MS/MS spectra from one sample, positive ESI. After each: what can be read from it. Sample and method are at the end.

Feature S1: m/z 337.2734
81.071|49 (C6H9+), 83.086|37 (C6H11+), 95.086|83 (C7H11+), 107.086|61 (C8H11+), 109.102|83 (C8H13+), 119.086|31 (C9H11+), 121.101|68, 123.081|100, 123.117|60 (C9H15+), 133.101|34, 135.117|36, 149.132|38 (C11H17+), 221.153|36 (C14H21O2+), 305.213|29
Interpretation: Composition C21H37O3+; not identified further. Observed at 10.9 min.

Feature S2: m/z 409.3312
81.071|33 (C6H9+), 83.086|26 (C6H11+), 93.070|23 (C7H9+), 95.086|66 (C7H11+), 107.086|46 (C8H11+), 109.102|82 (C8H13+), 119.086|28 (C9H11+), 121.101|59, 123.081|100, 123.117|53 (C9H15+), 133.101|32, 135.117|33, 137.096|27, 149.133|24 (C11H17+)
Interpretation: Composition C25H45O4+; not identified further. Observed at 10.9 min.

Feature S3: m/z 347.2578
81.070|23 (C6H9+), 83.086|21 (C6H11+), 95.086|44 (C7H11+), 107.086|36 (C8H11+), 109.065|21 (C7H9O+), 109.102|55 (C8H13+), 119.086|33 (C9H11+), 121.101|48, 123.081|100, 123.117|30 (C9H15+), 133.101|35, 135.117|26, 173.132|21 (C13H17+), 347.258|36 (C22H35O3+ precursor)
Interpretation: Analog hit: FA 18:4 ethyl ester | [M+H]+ | delta +42.0106 | +C2H2O. 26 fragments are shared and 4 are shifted. Formula C22H34O3, [M+H]+. The formula is firmer than the structure. Observed at 10.9 min.

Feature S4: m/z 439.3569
81.071|12 (C6H9+), 95.086|14 (C7H11+), 97.102|12 (C7H13+), 107.086|17 (C8H11+), 109.102|15 (C8H13+), 119.086|10 (C9H11+), 121.102|11, 123.081|13, 127.112|16 (C8H15O+), 137.132|9 (C10H17+), 171.117|9 (C13H15+), 183.117|8 (C14H15+), 421.349|10, 439.359|100 (C30H47O2+ precursor)
Interpretation: Composition C30H47O2+; not identified further. Observed at 11.8 min.

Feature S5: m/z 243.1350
95.086|6 (C7H11+), 112.112|7, 119.086|5, 120.056|10 (C6H6N3+), 123.081|4, 130.087|8, 137.097|5, 161.082|87 (C8H9N4+ (C4H6N2 lost)), 172.087|6 (C10H10N3+ (C2H5N3 lost)), 175.098|4 (C9H11N4+ (C3H4N2 lost)), 179.093|42, 202.109|100 (C10H12N5+ (C2H3N lost)), 220.119|90, 243.136|30 (C12H15N6+ precursor)
Interpretation: Composition C12H15N6+; not identified further. This ion alone may not settle the call. Observed at 12.2 min.

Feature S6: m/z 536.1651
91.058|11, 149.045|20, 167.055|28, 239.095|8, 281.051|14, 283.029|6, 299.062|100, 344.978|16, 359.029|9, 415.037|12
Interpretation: Unknown. Observed at 11.9 min.

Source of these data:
Source given for the study: environmental samples
Mass spectrometer: Q Exactive
Material: seawater dissolved organic matter
Extract: PPL solid-phase extraction
Study: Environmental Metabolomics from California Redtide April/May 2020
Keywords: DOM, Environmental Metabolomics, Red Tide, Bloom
